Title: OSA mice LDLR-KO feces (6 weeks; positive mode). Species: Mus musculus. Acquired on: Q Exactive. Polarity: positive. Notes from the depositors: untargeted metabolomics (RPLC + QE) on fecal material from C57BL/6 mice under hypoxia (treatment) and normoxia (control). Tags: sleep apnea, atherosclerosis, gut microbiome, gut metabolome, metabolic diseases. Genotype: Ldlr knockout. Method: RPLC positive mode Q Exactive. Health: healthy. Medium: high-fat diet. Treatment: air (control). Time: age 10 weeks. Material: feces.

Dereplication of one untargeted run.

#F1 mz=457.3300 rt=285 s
95.0855 [100] [C7H11+] 109.1012 [55] [C8H13+] 119.0857 [59] [C9H11+] 121.1013 [55] [C9H13+] 147.1170 [59] [C11H15+] 163.1481 [56] [C12H19+]
175.1484 [62] [C13H19+] 187.1484 [90] [C14H19+] 227.1795 [73] 233.1535 [67] [C15H21O2+]
Result: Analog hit: Betulonic acid | C=C(C)C1CCC2(C(=O)O)CCC3(C)C(CCC4C5(C)CCC(=O)C(C)(C)C5CCC43C)C12 | [M+H]+ | delta +1.9793 | +O -CH2. (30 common, 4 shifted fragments) Formula C29H44O4, [M+H]+. The formula is firmer than the structure.

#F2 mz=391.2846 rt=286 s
145.1014 [58] [C11H13+] 149.0234 [40] 149.1326 [23] [C11H17+] 215.1795 [14] [C16H23+] 309.2568 [100] [C23H33+ (CH6O4 lost)] 310.2602 [32]
337.2521 [25] [C24H33O+ (3 H2O lost)] 355.2631 [64] [C24H35O2+ (2 H2O lost)] 356.2663 [21] 373.2737 [27] [C24H37O3+ (H2O lost)]
Result: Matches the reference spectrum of 12-Ketolithocholic acid. Formula C24H38O4, ion [M+H]+, structure CC(CCC(=O)O)C1CCC2C3CCC4CC(O)CCC4(C)C3CC(=O)C12C.

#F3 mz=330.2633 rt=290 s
67.0546 [60] [C5H7+] 71.0859 [50] [C5H11+] 81.0701 [79] [C6H9+] 95.0856 [53] [C7H11+] 97.1012 [71] [C7H13+] 99.0805 [49] [C6H11O+]
109.1013 [60] [C8H13+] 125.0963 [95] [C8H13O+] 189.1125 [99] [C9H17O4+] 277.2158 [100] [C18H29O2+ (2 H2O + NH3 lost)]
Result: Ion formula C18H36NO4+; adduct and structure open.

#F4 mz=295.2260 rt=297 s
67.0546 [90] [C5H7+] 71.0858 [88] [C5H11+] 81.0700 [100] [C6H9+] 93.0699 [71] [C7H9+] 95.0855 [79] [C7H11+] 97.1012 [75] [C7H13+]
99.0804 [80] [C6H11O+] 109.1013 [62] [C8H13+] 125.0963 [62] [C8H13O+] 277.2156 [78] [C18H29O2+ (H2O lost)]
Result: Ion formula C18H31O3+; adduct and structure open.

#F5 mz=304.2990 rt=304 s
58.0656 [20] [C3H8N+] 91.0542 [60] [C7H7+] 92.0575 [5] 212.2375 [31] [C14H30N+ (C7H8 lost)] 213.2409 [5] 276.1360 [1]
304.2992 [100] [C21H38N+ (precursor)]
Result: Benzododecinium, CCCCCCCCCCCC[N+](C)(C)Cc1ccccc1 or a close isomer (C21H38N, [M]+).
Chance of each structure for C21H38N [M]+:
- Benzododecinium, CCCCCCCCCCCC[N+](C)(C)Cc1ccccc1 0.96
- other 0.04

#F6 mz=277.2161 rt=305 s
67.0546 [51] [C5H7+] 79.0544 [62] [C6H7+] 81.0701 [69] [C6H9+] 93.0699 [100] [C7H9+] 95.0856 [67] [C7H11+] 107.0856 [70] [C8H11+]
109.1013 [34] [C8H13+] 121.1014 [91] [C9H13+] 135.1171 [84] [C10H15+] 277.2157 [73] [C18H29O2+ (precursor)]
Result: Ion formula C18H29O2+; adduct and structure open.

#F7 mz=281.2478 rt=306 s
57.0704 [62] [C4H9+] 67.0546 [45] [C5H7+] 69.0702 [98] [C5H9+] 71.0858 [66] [C5H11+] 81.0701 [95] [C6H9+] 83.0857 [86] [C6H11+]
95.0856 [100] [C7H11+] 97.1013 [74] [C7H13+] 109.1013 [59] [C8H13+] 121.1014 [46] [C9H13+]
Result: Ion formula C18H33O2+; adduct and structure open. Class: Fatty Acyls.

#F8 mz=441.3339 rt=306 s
81.0700 [51] [C6H9+] 95.0856 [100] [C7H11+] 107.0856 [55] [C8H11+] 109.1013 [77] [C8H13+] 121.1013 [77] [C9H13+] 149.0963 [65] [C10H13O+]
149.1326 [57] [C11H17+] 175.1483 [56] [C13H19+] 177.1640 [65] [C13H21+] 187.1484 [54] [C14H19+]
Result: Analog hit: Obeticholic acid | CCC1C(O)C2C3CCC(C(C)CCC(=O)O)C3(C)CCC2C2(C)CCC(O)CC12 | [M+H-2H2O]+ | delta +56.0262 | +C3H4O. 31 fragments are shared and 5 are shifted. Ion formula C29H45O3+. The link is tentative.

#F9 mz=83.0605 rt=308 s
55.0547 [16] 56.0500 [100] [C3H6N+ (HCN lost)] 56.9654 [12] 57.0343 [2] 59.0501 [2] 60.9586 [9]
71.0294 [18] 74.0972 [7] 80.0350 [4] 83.0605 [46] [C4H7N2+ (precursor)]
Result: Ion C4H7N2+, likely [M+H]+ of C4H6N2; structure open.
Chance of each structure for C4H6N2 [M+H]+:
- Fomepizole, Cc1cn[nH]c1 0.34
- 4-methylimidazole, Cc1cnc[nH]1 0.06
- other 0.60

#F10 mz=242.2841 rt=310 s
57.0704 [44] [C4H9+] 58.0737 [2] 71.0858 [35] [C5H11+] 72.0891 [2] 85.1013 [21] [C6H13+] 86.1045 [2]
242.2842 [100] [C16H36N+ (precursor)]
Result: Ion formula C16H36N+; adduct and structure open.

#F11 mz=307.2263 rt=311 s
71.0858 [86] [C5H11+] 81.0700 [80] [C6H9+] 89.0598 [75] 93.0699 [53] [C7H9+] 95.0855 [70] [C7H11+] 107.0856 [100] [C8H11+]
121.1013 [53] [C9H13+] 151.0986 [79] 192.1414 [52] 275.2002 [75]
Result: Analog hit: FA 18:3;O | [M+H]+ | delta +12.0000 | +C. (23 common, 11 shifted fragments) Formula C19H30O3, [M+H]+. Treat the relationship as a lead only.

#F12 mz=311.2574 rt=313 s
67.0546 [49] [C5H7+] 69.0702 [23] [C5H9+] 81.0700 [94] [C6H9+] 83.0856 [21] [C6H11+] 93.0699 [21] [C7H9+] 95.0855 [100] [C7H11+]
109.1012 [58] [C8H13+] 121.1013 [35] [C9H13+] 123.1169 [28] [C9H15+] 135.1170 [25] [C10H15+]
Result: Ion formula C19H35O3+; adduct and structure open. Class: Fatty Acyls.
